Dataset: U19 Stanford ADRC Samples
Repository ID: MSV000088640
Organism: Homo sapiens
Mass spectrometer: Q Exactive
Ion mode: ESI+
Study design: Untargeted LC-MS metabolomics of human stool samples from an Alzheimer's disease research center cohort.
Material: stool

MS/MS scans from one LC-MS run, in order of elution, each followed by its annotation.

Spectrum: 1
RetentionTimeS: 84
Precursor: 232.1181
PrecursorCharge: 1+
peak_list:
  - [73.0109, 46]
  - [81.0337, 14, "C5H5O+ (C5H13NO4 lost)"]
  - [95.0492, 16, "C6H7O+ (C4H11NO4 lost)"]
  - [100.0757, 100, "C5H10NO+ (C5H8O4 lost)"]
  - [101.0598, 36, "C5H9O2+ (C5H9NO3 lost)"]
  - [108.0445, 15, "C6H6NO+ (C4H12O4 lost)"]
  - [109.0650, 20, "C7H9O+ (C3H9NO4 lost)"]
  - [113.0597, 27, "C6H9O2+ (C4H9NO3 lost)"]
  - [114.0550, 16, "C5H8NO2+ (C5H10O3 lost)"]
  - [126.0553, 55, "C6H8NO2+ (C4H10O3 lost)"]
  - [137.0601, 14, "C8H9O2+ (C2H9NO3 lost)"]
  - [151.0753, 13, "C9H11O2+ (CH7NO3 lost)"]
  - [168.1021, 67, "C9H14NO2+ (CH2O2 + H2O lost)"]
  - [196.0971, 31, "C10H14NO3+ (2 H2O lost)"]
  - [197.0815, 36, "C10H13O4+ (H2O + NH3 lost)"]
  - [214.1075, 43, "C10H16NO4+ (H2O lost)"]
  - [217.0735, 15]
  - [232.1180, 22, "precursor"]
Result: The ion is C10H18NO5+.

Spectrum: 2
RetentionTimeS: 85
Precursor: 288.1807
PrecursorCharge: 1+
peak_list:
  - [69.0339, 4, "C4H5O+"]
  - [72.0811, 3, "C4H10N+"]
  - [95.0855, 2]
  - [99.0442, 10, "C5H7O2+ (C9H19NO3 lost)"]
  - [130.0502, 3, "C5H8NO3+ (C9H18O2 lost)"]
  - [154.1228, 27, "C9H16NO+ (C5H10O4 lost)"]
  - [155.1261, 3]
  - [166.1230, 3]
  - [172.1334, 18, "C9H18NO2+ (C5H8O3 lost)"]
  - [208.1335, 20, "C12H18NO2+ (C2H8O3 lost)"]
  - [209.1370, 3]
  - [226.1439, 6, "C12H20NO3+ (C2H6O2 lost)"]
  - [244.1545, 25, "C12H22NO4+ (C2H4O lost)"]
  - [245.1581, 3]
  - [252.1596, 3, "C14H22NO3+ (2 H2O lost)"]
  - [270.1702, 69, "C14H24NO4+ (H2O lost)"]
  - [271.1736, 11]
  - [288.1807, 100, "precursor"]
Result: Likely formula C14H25NO5 ([M+H]+, ion C14H26NO5+).

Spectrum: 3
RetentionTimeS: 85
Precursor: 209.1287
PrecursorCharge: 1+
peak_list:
  - [69.0703, 3, "C5H9+ (C6H8N2O2 lost)"]
  - [87.0442, 3, "C4H7O2+ (C7H10N2 lost)"]
  - [95.0605, 14, "C5H7N2+ (C6H10O2 lost)"]
  - [96.0445, 27, "C5H6NO+ (C6H11NO lost)"]
  - [105.0336, 5, "C7H5O+ (C4H12N2O lost)"]
  - [109.0650, 3, "C7H9O+ (C4H8N2O lost)"]
  - [109.0763, 6, "C6H9N2+ (C5H8O2 lost)"]
  - [147.0920, 7, "C9H11N2+ (C2H6O2 lost)"]
  - [149.0600, 10, "C9H9O2+ (C2H8N2 lost)"]
  - [151.0757, 4, "C9H11O2+ (C2H6N2 lost)"]
  - [155.1069, 13, "C9H15O2+ (C2H2N2 lost)"]
  - [156.1103, 3]
  - [162.1278, 3]
  - [190.1231, 10]
  - [191.0709, 3]
  - [191.1264, 4]
  - [192.1024, 4, "C11H14NO2+ (NH3 lost)"]
  - [209.1289, 100, "precursor"]
Result: The ion is C11H17N2O2+.

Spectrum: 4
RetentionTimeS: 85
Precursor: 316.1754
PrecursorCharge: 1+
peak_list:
  - [84.0811, 8, "C5H10N+"]
  - [86.0967, 7, "C5H12N+"]
  - [87.0442, 70, "C4H7O2+"]
  - [97.0284, 10, "C5H5O2+"]
  - [101.0599, 8, "C5H9O2+"]
  - [128.0708, 8, "C6H10NO2+ (C9H16O4 lost)"]
  - [130.0865, 9, "C6H12NO2+ (C9H14O4 lost)"]
  - [149.0601, 14, "C9H9O2+ (C6H17NO4 lost)"]
  - [154.1230, 17, "C9H16NO+ (C6H10O5 lost)"]
  - [166.1229, 74, "C10H16NO+ (C5H10O5 lost)"]
  - [175.0967, 10, "C8H15O4+ (C7H11NO2 lost)"]
  - [196.1342, 9, "C11H18NO2+ (C4H8O4 lost)"]
  - [250.1436, 11, "C14H20NO3+ (CH6O3 lost)"]
  - [262.1438, 19, "C15H20NO3+ (3 H2O lost)"]
  - [263.1486, 8]
  - [280.1543, 10, "C15H22NO4+ (2 H2O lost)"]
  - [298.1653, 22, "C15H24NO5+ (H2O lost)"]
  - [316.1756, 100, "precursor"]
Result: Likely formula C15H25NO6 ([M+H]+, ion C15H26NO6+).

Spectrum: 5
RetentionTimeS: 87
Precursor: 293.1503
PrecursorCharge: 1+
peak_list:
  - [70.0656, 18, "C4H8N+"]
  - [81.0336, 6, "C5H5O+"]
  - [83.0493, 8, "C5H7O+"]
  - [84.0445, 6, "C4H6NO+"]
  - [86.0966, 17, "C5H12N+"]
  - [91.8902, 6]
  - [91.8929, 7]
  - [96.0444, 26, "C5H6NO+ (C10H15NO3 lost)"]
  - [101.0598, 5, "C5H9O2+ (C10H12N2O2 lost)"]
  - [114.0552, 34, "C5H8NO2+ (C10H13NO2 lost)"]
  - [116.0709, 21, "C5H10NO2+ (C10H11NO2 lost)"]
  - [120.0809, 5, "C8H10N+ (C7H11NO4 lost)"]
  - [136.0760, 13, "C8H10NO+ (C7H11NO3 lost)"]
  - [165.0550, 7, "C9H9O3+ (C6H12N2O lost)"]
  - [182.0815, 11, "C9H12NO3+ (C6H9NO lost)"]
  - [234.0766, 7, "C12H12NO4+ (C3H9N lost)"]
  - [247.1081, 11, "C13H15N2O3+ (C2H6O lost)"]
  - [293.1496, 100, "precursor"]
Result: Ion formula probably C15H21N2O4+.

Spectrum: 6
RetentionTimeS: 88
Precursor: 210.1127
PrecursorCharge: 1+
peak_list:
  - [59.0496, 4, "C3H7O+ (C8H9NO2 lost)"]
  - [69.0703, 8, "C5H9+ (C6H7NO3 lost)"]
  - [73.0651, 4, "C4H9O+ (C7H7NO2 lost)"]
  - [89.0598, 2]
  - [93.0700, 1]
  - [96.0445, 78, "C5H6NO+ (C6H10O2 lost)"]
  - [97.0479, 4]
  - [103.0754, 2]
  - [105.0336, 4, "C7H5O+ (C4H11NO2 lost)"]
  - [109.0649, 1]
  - [109.0762, 1]
  - [147.0920, 2]
  - [149.0599, 8, "C9H9O2+ (C2H7NO lost)"]
  - [151.0758, 1]
  - [152.1070, 2]
  - [164.0706, 2]
  - [192.1022, 2]
  - [210.1128, 100, "precursor"]
Result: Ion formula probably C11H16NO3+.
Ranked candidates for C11H15NO3 [M+H]+: 6-(4-oxo-1-pyridinyl)hexanoic acid, O=C(O)CCCCCn1ccc(=O)cc1 (0.11) | 6-pyridin-3-yloxyhexanoic acid, O=C(O)CCCCCOc1cccnc1 (0.05) | none of these (0.84)

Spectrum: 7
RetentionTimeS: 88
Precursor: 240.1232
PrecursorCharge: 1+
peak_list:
  - [55.0548, 12, "C4H7+ (C8H11NO4 lost)"]
  - [73.0287, 8, "C3H5O2+ (C9H13NO2 lost)"]
  - [83.0493, 6, "C5H7O+ (C7H11NO3 lost)"]
  - [89.0598, 11, "C4H9O2+ (C8H9NO2 lost)"]
  - [101.0598, 15, "C5H9O2+ (C7H9NO2 lost)"]
  - [124.0762, 6, "C7H10NO+ (C5H8O3 lost)"]
  - [140.0709, 40, "C7H10NO2+ (C5H8O2 lost)"]
  - [177.0547, 5, "C10H9O3+ (C2H9NO lost)"]
  - [179.1181, 8]
  - [180.0656, 5, "C9H10NO3+ (C3H8O lost)"]
  - [181.0498, 9, "C9H9O4+ (C3H9N lost)"]
  - [181.0861, 5, "C10H13O3+ (C2H5NO lost)"]
  - [194.0820, 6, "C10H12NO3+ (C2H6O lost)"]
  - [195.0657, 6, "C10H11O4+ (C2H7N lost)"]
  - [195.1231, 5]
  - [210.1241, 6]
  - [222.1124, 8, "C12H16NO3+ (H2O lost)"]
  - [240.1232, 100, "precursor"]
Result: The ion is C12H18NO4+.

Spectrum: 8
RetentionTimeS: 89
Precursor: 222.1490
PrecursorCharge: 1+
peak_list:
  - [55.0548, 8, "C4H7+ (C9H13NO2 lost)"]
  - [58.0656, 17, "C3H8N+ (C10H12O2 lost)"]
  - [83.0493, 3, "C5H7O+ (C8H13NO lost)"]
  - [91.0544, 5, "C7H7+ (C6H13NO2 lost)"]
  - [93.0699, 5, "C7H9+ (C6H11NO2 lost)"]
  - [101.0598, 13, "C5H9O2+ (C8H11N lost)"]
  - [119.0494, 16, "C8H7O+ (C5H13NO lost)"]
  - [121.0650, 4, "C8H9O+ (C5H11NO lost)"]
  - [122.0966, 47, "C8H12N+ (C5H8O2 lost)"]
  - [123.1000, 4]
  - [135.0442, 5, "C8H7O2+ (C5H13N lost)"]
  - [141.9590, 2]
  - [155.9748, 2]
  - [163.0389, 6]
  - [165.0549, 6]
  - [178.1229, 18, "C11H16NO+ (C2H4O lost)"]
  - [200.9730, 3]
  - [222.1490, 100, "precursor"]
Result: The ion is C13H20NO2+.

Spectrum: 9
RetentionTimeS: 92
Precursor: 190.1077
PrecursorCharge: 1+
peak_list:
  - [81.0701, 13, "C6H9+ (C2H7NO4 lost)"]
  - [82.0734, 1]
  - [83.0493, 1]
  - [85.0650, 1]
  - [93.0700, 2]
  - [105.9631, 1]
  - [109.0650, 17, "C7H9O+ (CH7NO3 lost)"]
  - [110.0683, 1]
  - [111.0442, 9, "C6H7O2+ (C2H9NO2 lost)"]
  - [127.0756, 16, "C7H11O2+ (CH5NO2 lost)"]
  - [128.0789, 1]
  - [137.0601, 100, "C8H9O2+ (2 H2O + NH3 lost)"]
  - [138.0634, 8]
  - [155.0705, 49, "C8H11O3+ (H2O + NH3 lost)"]
  - [156.0737, 4]
  - [173.0812, 90, "C8H13O4+ (NH3 lost)"]
  - [174.0845, 9]
  - [190.1077, 1, "precursor"]
Result: The ion is C8H16NO4+.

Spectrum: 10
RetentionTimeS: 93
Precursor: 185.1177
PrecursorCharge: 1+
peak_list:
  - [79.0545, 13, "C6H7+ (C4H10O3 lost)"]
  - [81.0701, 25, "C6H9+ (C4H8O3 lost)"]
  - [84.9598, 28]
  - [85.0649, 100, "C5H9O+ (C5H8O2 lost)"]
  - [93.0700, 16, "C7H9+ (C3H8O3 lost)"]
  - [95.0856, 18, "C7H11+ (C3H6O3 lost)"]
  - [97.1013, 16, "C7H13+ (C3H4O3 lost)"]
  - [107.0857, 60, "C8H11+ (C2H6O3 lost)"]
  - [109.0650, 70, "C7H9O+ (C3H8O2 lost)"]
  - [121.1014, 26, "C9H13+ (CH2O2 + H2O lost)"]
  - [123.0807, 23, "C8H11O+ (C2H6O2 lost)"]
  - [125.0964, 36, "C8H13O+ (C2H4O2 lost)"]
  - [131.0858, 24, "C10H11+ (3 H2O lost)"]
  - [139.0757, 11, "C8H11O2+ (C2H6O lost)"]
  - [139.1123, 10, "C9H15O+ (CH2O2 lost)"]
  - [149.0963, 33, "C10H13O+ (2 H2O lost)"]
  - [153.0547, 12]
  - [167.1068, 65, "C10H15O2+ (H2O lost)"]
Result: The ion is C10H17O3+.

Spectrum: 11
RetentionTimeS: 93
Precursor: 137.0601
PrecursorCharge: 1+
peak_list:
  - [55.0184, 4, "C3H3O+ (C5H6O lost)"]
  - [67.0546, 13, "C5H7+ (C3H2O2 lost)"]
  - [79.0545, 16, "C6H7+ (C2H2O2 lost)"]
  - [81.0701, 62, "C6H9+ (C2O2 lost)"]
  - [82.0735, 3]
  - [91.0543, 36, "C7H7+ (CH2O2 lost)"]
  - [93.0700, 11, "C7H9+ (CO2 lost)"]
  - [95.0492, 6, "C6H7O+ (C2H2O lost)"]
  - [97.0649, 6]
  - [108.0810, 4]
  - [109.0650, 100, "C7H9O+ (CO lost)"]
  - [110.0603, 7]
  - [110.0683, 9]
  - [119.0494, 16, "C8H7O+ (H2O lost)"]
  - [121.0400, 8]
  - [121.0651, 3]
  - [128.9509, 3]
  - [137.0601, 34, "precursor"]
Result: The ion is C8H9O2+.

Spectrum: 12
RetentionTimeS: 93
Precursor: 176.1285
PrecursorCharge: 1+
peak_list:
  - [81.0701, 12, "C6H9+ (C2H9NO3 lost)"]
  - [85.0285, 4]
  - [95.0856, 13, "C7H11+ (CH7NO3 lost)"]
  - [97.0649, 15, "C6H9O+ (C2H9NO2 lost)"]
  - [98.0682, 1]
  - [99.0806, 2]
  - [123.0807, 25, "C8H11O+ (2 H2O + NH3 lost)"]
  - [124.0842, 3]
  - [125.0029, 1]
  - [128.9511, 4]
  - [135.9456, 2]
  - [141.0913, 100, "C8H13O2+ (H2O + NH3 lost)"]
  - [142.0946, 9]
  - [146.9615, 2]
  - [159.1018, 3]
Result: Likely formula C8H14O3 ([M+NH4]+, ion C8H18NO3+).

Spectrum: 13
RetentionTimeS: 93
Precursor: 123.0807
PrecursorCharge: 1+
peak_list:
  - [67.0546, 19, "C5H7+ (C3H4O lost)"]
  - [68.0498, 3]
  - [79.0545, 9, "C6H7+ (C2H4O lost)"]
  - [80.0497, 9]
  - [81.0701, 40, "C6H9+ (C2H2O lost)"]
  - [82.0653, 4]
  - [93.0699, 4, "C7H9+ (CH2O lost)"]
  - [95.0493, 5, "C6H7O+ (C2H4 lost)"]
  - [95.0605, 3]
  - [95.0856, 24, "C7H11+ (CO lost)"]
  - [96.0445, 29]
  - [97.0078, 4]
  - [100.0245, 6]
  - [105.0700, 13, "C8H9+ (H2O lost)"]
  - [106.0082, 3]
  - [107.0604, 3]
  - [112.0394, 11]
  - [123.0807, 100, "precursor"]
Result: The ion is C8H11O+.

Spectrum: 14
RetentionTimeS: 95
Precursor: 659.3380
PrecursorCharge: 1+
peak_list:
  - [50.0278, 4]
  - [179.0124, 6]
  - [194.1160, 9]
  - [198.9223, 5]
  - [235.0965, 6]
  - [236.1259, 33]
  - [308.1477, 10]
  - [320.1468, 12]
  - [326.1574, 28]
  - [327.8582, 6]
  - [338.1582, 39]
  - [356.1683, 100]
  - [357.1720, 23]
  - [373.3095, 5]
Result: No confident match or formula.

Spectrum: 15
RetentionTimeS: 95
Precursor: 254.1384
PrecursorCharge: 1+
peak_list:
  - [58.0657, 6, "C3H8N+ (C10H12O4 lost)"]
  - [70.0656, 5, "C4H8N+ (C9H12O4 lost)"]
  - [72.0811, 85, "C4H10N+ (C9H10O4 lost)"]
  - [87.0442, 14, "C4H7O2+ (C9H13NO2 lost)"]
  - [89.0598, 6, "C4H9O2+ (C9H11NO2 lost)"]
  - [109.0650, 6, "C7H9O+ (C6H11NO3 lost)"]
  - [109.1013, 5, "C8H13+ (C5H7NO4 lost)"]
  - [112.0758, 5, "C6H10NO+ (C7H10O3 lost)"]
  - [133.0862, 4, "C6H13O3+ (C7H7NO lost)"]
  - [149.0605, 5, "C9H9O2+ (C4H11NO2 lost)"]
  - [174.9812, 4]
  - [175.0759, 4, "C11H11O2+ (C2H9NO2 lost)"]
  - [175.1124, 4, "C12H15O+ (CH5NO3 lost)"]
  - [208.0978, 7, "C11H14NO3+ (C2H6O lost)"]
  - [218.9183, 4]
  - [237.1119, 5, "C13H17O4+ (NH3 lost)"]
  - [238.1078, 5, "C12H16NO4+ (CH4 lost)"]
  - [254.1387, 100, "precursor"]
Result: The ion is C13H20NO4+.
Ranked candidates for C13H19NO4 [M+H]+: 4-[2-(dimethylamino)ethoxy]-3,5-dimethoxybenzaldehyde, COc1cc(C=O)cc(OC)c1OCCN(C)C (0.10) | none of these (0.90)

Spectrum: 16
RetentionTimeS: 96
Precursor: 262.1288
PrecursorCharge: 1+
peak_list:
  - [56.0500, 18, "C3H6N+"]
  - [70.0655, 34, "C4H8N+ (C7H12O6 lost)"]
  - [86.0965, 11, "C5H12N+ (C6H8O6 lost)"]
  - [95.0492, 12, "C6H7O+ (C5H13NO5 lost)"]
  - [100.0758, 25, "C5H10NO+ (C6H10O5 lost)"]
  - [101.0598, 18, "C5H9O2+ (C6H11NO4 lost)"]
  - [104.0529, 45]
  - [136.0760, 19, "C8H10NO+ (C3H10O5 lost)"]
  - [144.1022, 54, "C7H14NO2+ (C4H6O4 lost)"]
  - [156.1020, 79, "C8H14NO2+ (C3H6O4 lost)"]
  - [184.0972, 31, "C9H14NO3+ (C2H6O3 lost)"]
  - [198.1132, 12, "C10H16NO3+ (CH2O2 + H2O lost)"]
  - [202.1079, 99, "C9H16NO4+ (C2H4O2 lost)"]
  - [203.1113, 14]
  - [204.0657, 40]
  - [216.1231, 17, "C10H18NO4+ (CH2O2 lost)"]
  - [220.1181, 100, "C9H18NO5+ (C2H2O lost)"]
  - [262.1281, 45, "precursor"]
Result: Likely formula C11H19NO6 ([M+H]+, ion C11H20NO6+).

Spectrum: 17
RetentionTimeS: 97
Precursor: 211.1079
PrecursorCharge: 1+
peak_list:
  - [87.0443, 9, "C4H7O2+ (C6H8N2O lost)"]
  - [91.8925, 9]
  - [93.0701, 8, "C7H9+ (C3H6N2O3 lost)"]
  - [96.0445, 10, "C5H6NO+ (C5H9NO2 lost)"]
  - [105.0337, 39, "C7H5O+ (C3H10N2O2 lost)"]
  - [107.0856, 10, "C8H11+ (C2H4N2O3 lost)"]
  - [147.0920, 29, "C9H11N2+ (CH2O2 + H2O lost)"]
  - [149.0600, 73, "C9H9O2+ (CH6N2O lost)"]
  - [150.0633, 10]
  - [151.0756, 8, "C9H11O2+ (CH4N2O lost)"]
  - [153.0912, 9, "C9H13O2+ (CH2N2O lost)"]
  - [165.1025, 49, "C9H13N2O+ (CH2O2 lost)"]
  - [166.0863, 13, "C9H12NO2+ (CH3NO lost)"]
  - [175.0869, 22, "C10H11N2O+ (2 H2O lost)"]
  - [193.0976, 100, "C10H13N2O2+ (H2O lost)"]
  - [194.0820, 9, "C10H12NO3+ (NH3 lost)"]
  - [194.1010, 12]
  - [211.1079, 59, "precursor"]
Result: The ion is C10H15N2O3+.

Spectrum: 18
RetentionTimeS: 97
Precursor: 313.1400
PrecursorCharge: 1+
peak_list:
  - [118.0865, 9, "C5H12NO2+ (C9H9NO4 lost)"]
  - [144.1023, 11, "C7H14NO2+ (C7H7NO4 lost)"]
  - [149.0601, 28, "C9H9O2+ (C5H12N2O4 lost)"]
  - [192.1020, 28, "C11H14NO2+ (C3H7NO4 lost)"]
  - [197.0925, 11, "C9H13N2O3+ (C5H8O3 lost)"]
  - [208.0972, 43, "C11H14NO3+ (C3H7NO3 lost)"]
  - [210.1127, 9, "C11H16NO3+ (C3H5NO3 lost)"]
  - [217.0971, 11, "C12H13N2O2+ (C2H8O4 lost)"]
  - [218.0814, 14, "C12H12NO3+ (C2H9NO3 lost)"]
  - [232.0973, 8, "C13H14NO3+ (CH7NO3 lost)"]
  - [235.1080, 26, "C12H15N2O3+ (C2H6O3 lost)"]
  - [236.0919, 100, "C12H14NO4+ (C2H7NO2 lost)"]
  - [237.0954, 15]
  - [250.1074, 14, "C13H16NO4+ (CH5NO2 lost)"]
  - [253.1188, 17, "C12H17N2O4+ (C2H4O2 lost)"]
  - [260.0920, 53, "C14H14NO4+ (2 H2O + NH3 lost)"]
  - [261.0954, 16]
  - [278.1023, 69, "C14H16NO5+ (H2O + NH3 lost)"]
Result: Likely formula C14H20N2O6 ([M+H]+, ion C14H21N2O6+).

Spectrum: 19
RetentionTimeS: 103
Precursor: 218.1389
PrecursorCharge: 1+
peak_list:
  - [71.0495, 1]
  - [93.0700, 2]
  - [95.0856, 3]
  - [99.0442, 25, "C5H7O2+ (C5H13NO2 lost)"]
  - [100.0475, 1]
  - [119.0858, 2]
  - [123.0807, 6, "C8H11O+ (C2H9NO3 lost)"]
  - [125.0600, 3]
  - [127.0756, 6, "C7H11O2+ (C3H9NO2 lost)"]
  - [137.0964, 6, "C9H13O+ (CH7NO3 lost)"]
  - [141.0913, 4, "C8H13O2+ (C2H7NO2 lost)"]
  - [147.0807, 2]
  - [155.1068, 12, "C9H15O2+ (CH5NO2 lost)"]
  - [156.1102, 1]
  - [165.0912, 24, "C10H13O2+ (2 H2O + NH3 lost)"]
  - [166.0945, 3]
  - [183.1019, 100, "C10H15O3+ (H2O + NH3 lost)"]
  - [184.1053, 12]
Result: Likely formula C10H16O4 ([M+NH4]+, ion C10H20NO4+).
Ranked candidates for C10H16O4 [M+NH4]+: 6,9-dioxo-decanoic acid, CC(=O)CCC(=O)CCCCC(=O)O (0.18) | none of these (0.82)

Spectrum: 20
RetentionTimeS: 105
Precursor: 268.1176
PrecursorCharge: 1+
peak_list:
  - [73.0288, 18, "C3H5O2+ (C10H13NO3 lost)"]
  - [96.0445, 43, "C5H6NO+ (C8H12O4 lost)"]
  - [101.0599, 25, "C5H9O2+ (C8H9NO3 lost)"]
  - [134.0969, 27, "C9H12N+ (C4H6O5 lost)"]
  - [160.0758, 18, "C10H10NO+ (C3H8O4 lost)"]
  - [162.0914, 16, "C10H12NO+ (C3H6O4 lost)"]
  - [164.1071, 17, "C10H14NO+ (C3H4O4 lost)"]
  - [176.1073, 77, "C11H14NO+ (C2H4O4 lost)"]
  - [177.1105, 13]
  - [180.1024, 25, "C10H14NO2+ (C3H4O3 lost)"]
  - [192.1025, 49, "C11H14NO2+ (C2H4O3 lost)"]
  - [204.1024, 100, "C12H14NO2+ (CH2O2 + H2O lost)"]
  - [205.1060, 17]
  - [222.1128, 36, "C12H16NO3+ (CH2O2 lost)"]
  - [249.1236, 13]
  - [250.1077, 17, "C13H16NO4+ (H2O lost)"]
  - [250.1436, 15]
  - [268.1187, 56, "precursor"]
Result: Likely formula C13H17NO5 ([M+H]+, ion C13H18NO5+).

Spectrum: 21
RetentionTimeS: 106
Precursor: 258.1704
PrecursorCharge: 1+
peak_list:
  - [86.0602, 3]
  - [95.0492, 4]
  - [95.0856, 6, "C7H11+ (C6H13NO4 lost)"]
  - [111.0443, 3]
  - [115.0216, 3]
  - [119.0857, 3]
  - [137.0965, 5, "C9H13O+ (C4H11NO3 lost)"]
  - [152.1073, 9, "C9H14NO+ (C4H10O3 lost)"]
  - [154.1228, 4, "C9H16NO+ (C4H8O3 lost)"]
  - [177.0913, 3]
  - [205.0864, 4]
  - [210.1495, 7, "C12H20NO2+ (CH4O2 lost)"]
  - [214.1083, 3]
  - [222.1491, 100, "C13H20NO2+ (2 H2O lost)"]
  - [223.0967, 3]
  - [223.1526, 16]
  - [240.1597, 5, "C13H22NO3+ (H2O lost)"]
  - [258.1702, 58, "precursor"]
Result: The ion is C13H24NO4+.

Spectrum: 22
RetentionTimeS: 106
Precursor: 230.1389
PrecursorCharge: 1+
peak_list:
  - [76.0396, 2]
  - [95.0857, 5, "C7H11+ (C4H9NO4 lost)"]
  - [98.0966, 4]
  - [101.0599, 2]
  - [119.0858, 2]
  - [126.0916, 10, "C7H12NO+ (C4H8O3 lost)"]
  - [137.0965, 2]
  - [138.1281, 5, "C9H16N+ (C2H4O4 lost)"]
  - [144.1022, 52, "C7H14NO2+ (C4H6O2 lost)"]
  - [145.1055, 4]
  - [158.1178, 2]
  - [166.1229, 100, "C10H16NO+ (CH2O2 + H2O lost)"]
  - [167.1262, 13]
  - [194.1182, 4, "C11H16NO2+ (2 H2O lost)"]
  - [211.1163, 2]
  - [212.1285, 17, "C11H18NO3+ (H2O lost)"]
  - [213.1319, 2]
  - [230.1389, 41, "precursor"]
Result: Likely formula C11H19NO4 ([M+H]+, ion C11H20NO4+).
Ranked candidates for C11H19NO4 [M+H]+: O=C(O)CNCC1(CC(=O)O)CCCCC1 (in silico) (0.13) | CCCCCCC(=CC(=O)O)NCC(=O)O (in silico) (0.03) | none of these (0.84)

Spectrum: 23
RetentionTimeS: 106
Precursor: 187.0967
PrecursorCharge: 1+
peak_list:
  - [55.9350, 14]
  - [81.0701, 23, "C6H9+ (C3H6O4 lost)"]
  - [95.0856, 24, "C7H11+ (C2H4O4 lost)"]
  - [97.0649, 19, "C6H9O+ (C3H6O3 lost)"]
  - [109.0649, 26, "C7H9O+ (C2H6O3 lost)"]
  - [123.0807, 90, "C8H11O+ (CH2O2 + H2O lost)"]
  - [125.0599, 12, "C7H9O2+ (C2H6O2 lost)"]
  - [125.0963, 13, "C8H13O+ (CH2O3 lost)"]
  - [127.0392, 19, "C6H7O3+ (C3H8O lost)"]
  - [128.9510, 13]
  - [141.0912, 31, "C8H13O2+ (CH2O2 lost)"]
  - [151.0755, 100, "C9H11O2+ (2 H2O lost)"]
  - [152.0790, 14]
  - [153.0913, 19]
  - [155.0339, 27]
  - [163.9402, 18]
  - [169.0861, 30, "C9H13O3+ (H2O lost)"]
  - [187.0970, 14, "precursor"]
Result: The ion is C9H15O4+.

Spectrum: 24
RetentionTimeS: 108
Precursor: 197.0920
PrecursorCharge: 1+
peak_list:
  - [73.0287, 38, "C3H5O2+ (C6H8N2O lost)"]
  - [85.0285, 33, "C4H5O2+ (C5H8N2O lost)"]
  - [86.0602, 28, "C4H8NO+ (C5H5NO2 lost)"]
  - [95.0492, 25, "C6H7O+ (C3H6N2O2 lost)"]
  - [115.0504, 73, "C4H7N2O2+ (C5H6O lost)"]
  - [125.0601, 19, "C7H9O2+ (C2H4N2O lost)"]
  - [137.0602, 27, "C8H9O2+ (CH4N2O lost)"]
  - [141.1025, 33, "C7H13N2O+ (C2O2 lost)"]
  - [151.0393, 41, "C8H7O3+ (CH6N2 lost)"]
  - [151.0757, 19]
  - [153.1025, 27, "C8H13N2O+ (CO2 lost)"]
  - [154.0863, 20, "C8H12NO2+ (HNCO lost)"]
  - [169.0974, 100, "C8H13N2O2+ (CO lost)"]
  - [179.0705, 24]
  - [179.1069, 19]
  - [180.0658, 23, "C9H10NO3+ (NH3 lost)"]
  - [180.1023, 22]
  - [197.0927, 29, "precursor"]
Result: Formula only (level 4): ion C9H13N2O3+; adduct uncertain.

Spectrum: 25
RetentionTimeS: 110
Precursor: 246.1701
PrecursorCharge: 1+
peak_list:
  - [81.0337, 5, "C5H5O+ (C7H19NO3 lost)"]
  - [83.0494, 5, "C5H7O+ (C7H17NO3 lost)"]
  - [86.0965, 88, "C5H12N+ (C7H12O4 lost)"]
  - [87.0998, 9]
  - [99.0441, 6, "C5H7O2+ (C7H17NO2 lost)"]
  - [100.0758, 15, "C5H10NO+ (C7H14O3 lost)"]
  - [123.0807, 10, "C8H11O+ (C4H13NO3 lost)"]
  - [125.0599, 9, "C7H9O2+ (C5H15NO2 lost)"]
  - [137.0599, 10]
  - [137.0964, 7, "C9H13O+ (C3H11NO3 lost)"]
  - [155.0701, 5]
  - [165.0912, 34, "C10H13O2+ (C2H11NO2 lost)"]
  - [167.0704, 14]
  - [173.0811, 5, "C8H13O4+ (C4H11N lost)"]
  - [183.1020, 100, "C10H15O3+ (C2H9NO lost)"]
  - [184.1052, 10]
  - [211.0967, 8]
  - [246.1701, 11, "precursor"]
Result: The ion is C12H24NO4+. Class: Carboxylic acids and derivatives.

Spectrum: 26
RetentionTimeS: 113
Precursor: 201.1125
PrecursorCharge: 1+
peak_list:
  - [71.0495, 8, "C4H7O+ (C6H10O3 lost)"]
  - [81.0701, 5, "C6H9+ (C4H8O4 lost)"]
  - [93.0700, 7, "C7H9+ (C3H8O4 lost)"]
  - [95.0856, 13, "C7H11+ (C3H6O4 lost)"]
  - [97.0649, 5, "C6H9O+ (C4H8O3 lost)"]
  - [99.0442, 100, "C5H7O2+ (C5H10O2 lost)"]
  - [109.1014, 7, "C8H13+ (C2H4O4 lost)"]
  - [119.0858, 8, "C9H11+ (CH6O4 lost)"]
  - [123.0807, 18, "C8H11O+ (C2H6O3 lost)"]
  - [125.0600, 16, "C7H9O2+ (C3H8O2 lost)"]
  - [127.0756, 21, "C7H11O2+ (C3H6O2 lost)"]
  - [137.0965, 24, "C9H13O+ (CH2O2 + H2O lost)"]
  - [141.0913, 13, "C8H13O2+ (C2H4O2 lost)"]
  - [147.0807, 7, "C10H11O+ (3 H2O lost)"]
  - [155.1068, 28, "C9H15O2+ (CH2O2 lost)"]
  - [165.0912, 36, "C10H13O2+ (2 H2O lost)"]
  - [183.1020, 62, "C10H15O3+ (H2O lost)"]
  - [184.1053, 6]
Result: Likely formula C10H16O4 ([M+H]+, ion C10H17O4+).
Ranked candidates for C10H16O4 [M+H]+: 6,9-dioxo-decanoic acid, CC(=O)CCC(=O)CCCCC(=O)O (0.31) | none of these (0.69)

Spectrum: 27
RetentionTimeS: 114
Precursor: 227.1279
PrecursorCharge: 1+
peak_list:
  - [85.0650, 41, "C5H9O+ (C7H10O3 lost)"]
  - [90.9768, 52]
  - [105.0701, 33, "C8H9+ (C4H10O4 lost)"]
  - [109.1014, 35, "C8H13+ (C4H6O4 lost)"]
  - [123.0806, 21, "C8H11O+ (C4H8O3 lost)"]
  - [125.0963, 26, "C8H13O+ (C4H6O3 lost)"]
  - [149.0600, 21, "C9H9O2+ (C3H10O2 lost)"]
  - [149.0963, 31, "C10H13O+ (C2H6O3 lost)"]
  - [167.0705, 100, "C9H11O3+ (C3H8O lost)"]
  - [167.1068, 22, "C10H15O2+ (C2H4O2 lost)"]
  - [181.0863, 20, "C10H13O3+ (C2H6O lost)"]
  - [183.1022, 20, "C10H15O3+ (C2H4O lost)"]
  - [191.1066, 29, "C12H15O2+ (2 H2O lost)"]
  - [209.0812, 31]
  - [209.1174, 29, "C12H17O3+ (H2O lost)"]
  - [210.1129, 50]
  - [210.1492, 83]
  - [227.1264, 29, "precursor"]
Result: Likely formula C12H18O4 ([M+H]+, ion C12H19O4+).

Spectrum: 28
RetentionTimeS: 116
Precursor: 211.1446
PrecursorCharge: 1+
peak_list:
  - [105.0337, 12, "C7H5O+ (C4H14N2O lost)"]
  - [111.0555, 9, "C5H7N2O+ (C6H12O lost)"]
  - [122.0602, 3, "C7H8NO+ (C4H11NO lost)"]
  - [149.0600, 18]
  - [153.0912, 5, "C9H13O2+ (C2H6N2 lost)"]
  - [165.1025, 7, "C9H13N2O+ (C2H6O lost)"]
  - [165.1388, 5, "C10H17N2+ (CH2O2 lost)"]
  - [166.0866, 5, "C9H12NO2+ (C2H7N lost)"]
  - [167.0706, 5]
  - [168.0658, 7]
  - [169.0689, 6]
  - [193.0863, 4]
  - [193.0977, 17]
  - [193.1342, 53, "C11H17N2O+ (H2O lost)"]
  - [194.0816, 9]
  - [194.1374, 7]
  - [195.1231, 3]
  - [211.1445, 100, "precursor"]
Result: The ion is C11H19N2O2+.

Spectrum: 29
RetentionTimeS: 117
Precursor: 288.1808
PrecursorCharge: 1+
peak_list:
  - [69.0339, 3, "C4H5O+"]
  - [90.9768, 2]
  - [95.0855, 2, "C7H11+ (C7H15NO5 lost)"]
  - [99.0441, 4, "C5H7O2+ (C9H19NO3 lost)"]
  - [116.0708, 2, "C5H10NO2+ (C9H16O3 lost)"]
  - [154.1228, 17, "C9H16NO+ (C5H10O4 lost)"]
  - [155.1261, 2]
  - [166.1230, 4, "C10H16NO+ (C4H10O4 lost)"]
  - [172.1335, 7, "C9H18NO2+ (C5H8O3 lost)"]
  - [208.1335, 17, "C12H18NO2+ (C2H8O3 lost)"]
  - [209.1372, 2]
  - [226.1438, 5, "C12H20NO3+ (C2H6O2 lost)"]
  - [244.1546, 32, "C12H22NO4+ (C2H4O lost)"]
  - [245.1579, 5]
  - [252.1598, 4, "C14H22NO3+ (2 H2O lost)"]
  - [270.1702, 24, "C14H24NO4+ (H2O lost)"]
  - [271.1734, 4]
  - [288.1807, 100, "precursor"]
Result: Likely formula C14H25NO5 ([M+H]+, ion C14H26NO5+).
